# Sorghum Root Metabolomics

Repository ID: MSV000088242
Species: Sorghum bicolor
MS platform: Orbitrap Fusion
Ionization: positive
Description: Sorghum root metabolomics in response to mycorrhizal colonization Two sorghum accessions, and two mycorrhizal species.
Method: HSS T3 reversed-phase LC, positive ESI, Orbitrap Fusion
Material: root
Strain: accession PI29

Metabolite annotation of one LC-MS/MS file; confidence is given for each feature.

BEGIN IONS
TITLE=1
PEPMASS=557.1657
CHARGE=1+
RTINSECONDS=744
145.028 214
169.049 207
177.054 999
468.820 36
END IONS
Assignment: The ion is C28H29O12+. Estimated probability 0.91.
Assigned peaks: 145.028 C9H5O2+ | 169.049 C8H9O4+ | 177.054 C10H9O3+

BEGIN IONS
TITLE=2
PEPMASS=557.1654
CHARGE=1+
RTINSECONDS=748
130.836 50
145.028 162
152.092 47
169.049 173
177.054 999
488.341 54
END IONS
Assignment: The ion is C28H29O12+. Likely class: Cinnamic acids and derivatives. Estimated probability 0.91.
Assigned peaks: 145.028 C9H5O2+ | 169.049 C8H9O4+ | 177.054 C10H9O3+

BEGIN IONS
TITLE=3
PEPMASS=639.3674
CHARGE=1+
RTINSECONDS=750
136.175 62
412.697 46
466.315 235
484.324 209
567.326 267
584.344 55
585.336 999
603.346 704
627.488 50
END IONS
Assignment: Unassigned.

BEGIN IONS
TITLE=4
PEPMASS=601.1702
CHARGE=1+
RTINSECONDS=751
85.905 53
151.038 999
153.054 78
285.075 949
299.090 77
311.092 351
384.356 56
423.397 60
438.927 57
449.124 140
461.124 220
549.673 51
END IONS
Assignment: Unknown.

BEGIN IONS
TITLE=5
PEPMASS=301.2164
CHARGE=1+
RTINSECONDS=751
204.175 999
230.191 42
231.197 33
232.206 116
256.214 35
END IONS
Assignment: No annotation.

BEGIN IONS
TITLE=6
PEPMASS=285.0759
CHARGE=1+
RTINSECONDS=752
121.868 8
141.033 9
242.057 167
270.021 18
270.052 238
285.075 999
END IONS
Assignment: The ion is C16H13O5+. Estimated probability 1.00.
Assigned peaks: 242.057 C14H10O4+• | 270.052 C15H10O5+• | 285.075 precursor

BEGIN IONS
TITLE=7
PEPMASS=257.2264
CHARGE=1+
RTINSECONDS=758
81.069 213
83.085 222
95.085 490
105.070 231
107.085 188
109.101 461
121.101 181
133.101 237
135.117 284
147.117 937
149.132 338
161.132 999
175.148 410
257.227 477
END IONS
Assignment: The ion is C19H29+. Estimated probability 1.00.
Structure candidates, most likely first: Androstane-3,17-diol, CC12CCC3C(CCC4CC(O)CCC43C)C1CCC2O as [M+H-2H2O]+ 8% | CC12CCCC1C1CC=C3CC(O)CCC3(C)C1CC2 as [M+H-H2O]+ 8% | CC12CCCC=C1CCC1C2CCC2(C)C(O)CCC12 as [M+H-H2O]+ 8% | not listed 76%
Assigned peaks: 81.069 C6H9+ | 83.085 C6H11+ | 95.085 C7H11+ | 105.070 C8H9+ | 107.085 C8H11+ | 109.101 C8H13+ | 121.101 C9H13+ | 133.101 C10H13+ | 135.117 C10H15+ | 147.117 C11H15+ | 149.132 C11H17+ | 161.132 C12H17+ (loss of C7H12) | 175.148 C13H19+ (loss of C6H10) | 257.227 precursor

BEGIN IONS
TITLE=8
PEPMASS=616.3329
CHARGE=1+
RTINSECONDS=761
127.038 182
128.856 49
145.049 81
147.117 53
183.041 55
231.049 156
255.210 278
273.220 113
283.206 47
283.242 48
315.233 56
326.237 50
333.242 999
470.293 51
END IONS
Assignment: Likely formula C30H46O12 ([M+NH4]+, ion C30H50NO12+). Likely class: Prenol lipids. Estimated probability 0.94.
Assigned peaks: 127.038 C6H7O3+ | 145.049 C6H9O4+ | 147.117 C11H15+ | 231.049 C9H11O7+ | 255.210 C19H27+ | 273.220 C19H29O+ | 283.242 C21H31+ | 333.242 C21H33O3+

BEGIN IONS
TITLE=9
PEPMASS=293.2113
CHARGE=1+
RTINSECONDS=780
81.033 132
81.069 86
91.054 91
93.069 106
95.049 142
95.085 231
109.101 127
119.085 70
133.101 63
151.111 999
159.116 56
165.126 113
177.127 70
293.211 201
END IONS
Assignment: The ion is C18H29O3+. Estimated probability 1.00.
Assigned peaks: 81.033 C5H5O+ | 81.069 C6H9+ | 91.054 C7H7+ | 93.069 C7H9+ | 95.049 C6H7O+ | 95.085 C7H11+ | 109.101 C8H13+ | 119.085 C9H11+ | 133.101 C10H13+ | 151.111 C10H15O+ | 159.116 C12H15+ | 165.126 C11H17O+ | 177.127 C12H17O+ | 293.211 precursor

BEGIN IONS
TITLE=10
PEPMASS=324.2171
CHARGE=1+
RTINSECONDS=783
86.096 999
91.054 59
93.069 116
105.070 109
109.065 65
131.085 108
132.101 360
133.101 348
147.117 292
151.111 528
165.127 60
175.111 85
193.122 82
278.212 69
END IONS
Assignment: C18H29NO4, [M+H]+: JA-L-Ile or an isomer (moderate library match). O=C(O)C(NC(=O)CC1CCC(=O)C1CC=CCC)C(C)CC.
Assigned peaks: 86.096 C5H12N+ | 91.054 C7H7+ | 93.069 C7H9+ | 105.070 C8H9+ | 109.065 C7H9O+ | 131.085 C10H11+ | 132.101 C6H14NO2+ | 133.101 C10H13+ | 147.117 C11H15+ | 151.111 C10H15O+ | 165.127 C11H17O+ | 175.111 C12H15O+ | 193.122 C12H17O2+

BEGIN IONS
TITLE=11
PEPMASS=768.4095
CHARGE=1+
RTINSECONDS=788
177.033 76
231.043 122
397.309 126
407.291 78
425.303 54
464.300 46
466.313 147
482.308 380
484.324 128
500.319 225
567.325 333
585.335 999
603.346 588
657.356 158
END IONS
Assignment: No confident match or formula.

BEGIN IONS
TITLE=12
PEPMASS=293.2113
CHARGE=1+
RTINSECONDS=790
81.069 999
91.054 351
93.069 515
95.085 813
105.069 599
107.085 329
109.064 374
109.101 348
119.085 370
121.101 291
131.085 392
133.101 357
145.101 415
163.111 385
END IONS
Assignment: The ion is C18H29O3+. Estimated probability 1.00.
Assigned peaks: 81.069 C6H9+ | 91.054 C7H7+ | 93.069 C7H9+ | 95.085 C7H11+ | 105.069 C8H9+ | 107.085 C8H11+ | 109.064 C7H9O+ | 109.101 C8H13+ | 119.085 C9H11+ | 121.101 C9H13+ | 131.085 C10H11+ | 133.101 C10H13+ | 145.101 C11H13+ | 163.111 C11H15O+

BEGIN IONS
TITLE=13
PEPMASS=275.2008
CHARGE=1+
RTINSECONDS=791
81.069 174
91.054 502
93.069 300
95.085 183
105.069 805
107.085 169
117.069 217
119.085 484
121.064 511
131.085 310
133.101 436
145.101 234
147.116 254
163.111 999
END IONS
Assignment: The ion is C18H27O2+. Estimated probability 1.00.
Assigned peaks: 81.069 C6H9+ | 91.054 C7H7+ | 93.069 C7H9+ | 95.085 C7H11+ | 105.069 C8H9+ | 107.085 C8H11+ | 117.069 C9H9+ | 119.085 C9H11+ | 121.064 C8H9O+ | 131.085 C10H11+ | 133.101 C10H13+ | 145.101 C11H13+ | 147.116 C11H15+ | 163.111 C11H15O+

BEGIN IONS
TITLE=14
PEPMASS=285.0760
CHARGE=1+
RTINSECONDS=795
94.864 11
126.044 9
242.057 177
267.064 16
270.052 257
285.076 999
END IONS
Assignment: The ion is C16H13O5+. Estimated probability 1.00.
Assigned peaks: 242.057 C14H10O4+• | 267.064 C16H11O4+ (loss of H2O) | 270.052 C15H10O5+• | 285.076 precursor

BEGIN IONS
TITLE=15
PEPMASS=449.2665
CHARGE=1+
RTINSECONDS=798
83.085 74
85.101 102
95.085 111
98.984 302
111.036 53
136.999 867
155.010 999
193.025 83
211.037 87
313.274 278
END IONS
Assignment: The ion is C22H42O7P+. Another ion of the same compound would help confirm this. Estimated probability 0.91.
Assigned peaks: 83.085 C6H11+ | 85.101 C6H13+ | 95.085 C7H11+ | 98.984 H4O4P+ | 136.999 C3H6O4P+ | 155.010 C3H8O5P+ | 193.025 C6H10O5P+ | 211.037 C6H12O6P+

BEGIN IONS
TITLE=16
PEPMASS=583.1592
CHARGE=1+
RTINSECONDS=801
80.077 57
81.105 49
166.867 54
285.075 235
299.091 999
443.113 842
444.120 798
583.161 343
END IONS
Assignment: Unknown.

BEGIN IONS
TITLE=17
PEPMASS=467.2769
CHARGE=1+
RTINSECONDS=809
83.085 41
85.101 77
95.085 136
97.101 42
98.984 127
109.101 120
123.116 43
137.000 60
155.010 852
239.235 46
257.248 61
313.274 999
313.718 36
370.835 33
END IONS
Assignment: The ion is C22H44O8P+. Estimated probability 0.95.
Assigned peaks: 83.085 C6H11+ | 85.101 C6H13+ | 95.085 C7H11+ | 97.101 C7H13+ | 98.984 H4O4P+ | 109.101 C8H13+ | 123.116 C9H15+ | 137.000 C3H6O4P+ | 155.010 C3H8O5P+ | 313.274 C19H37O3+

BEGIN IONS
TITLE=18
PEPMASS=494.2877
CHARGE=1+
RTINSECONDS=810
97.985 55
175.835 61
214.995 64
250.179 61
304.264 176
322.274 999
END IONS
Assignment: Not annotated.

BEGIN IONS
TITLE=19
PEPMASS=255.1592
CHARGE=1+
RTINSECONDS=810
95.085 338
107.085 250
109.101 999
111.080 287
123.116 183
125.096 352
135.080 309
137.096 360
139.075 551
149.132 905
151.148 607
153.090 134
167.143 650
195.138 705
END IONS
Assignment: The ion is C14H23O4+. Estimated probability 1.00.
Assigned peaks: 95.085 C7H11+ | 107.085 C8H11+ | 109.101 C8H13+ | 111.080 C7H11O+ | 123.116 C9H15+ | 125.096 C8H13O+ | 135.080 C9H11O+ | 137.096 C9H13O+ | 139.075 C8H11O2+ | 149.132 C11H17+ | 151.148 C11H19+ | 153.090 C9H13O2+ | 167.143 C11H19O+ (loss of C3H4O3) | 195.138 C12H19O2+ (loss of C2H4O2)

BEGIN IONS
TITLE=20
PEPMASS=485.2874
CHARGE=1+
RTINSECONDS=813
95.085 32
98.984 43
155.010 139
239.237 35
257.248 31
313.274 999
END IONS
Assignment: C22H45O9P, [M+H]+: LPG 16:0 or an isomer (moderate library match).
Assigned peaks: 155.010 C3H8O5P+ | 239.237 C16H31O+ | 257.248 C16H33O2+ | 313.274 C19H37O3+
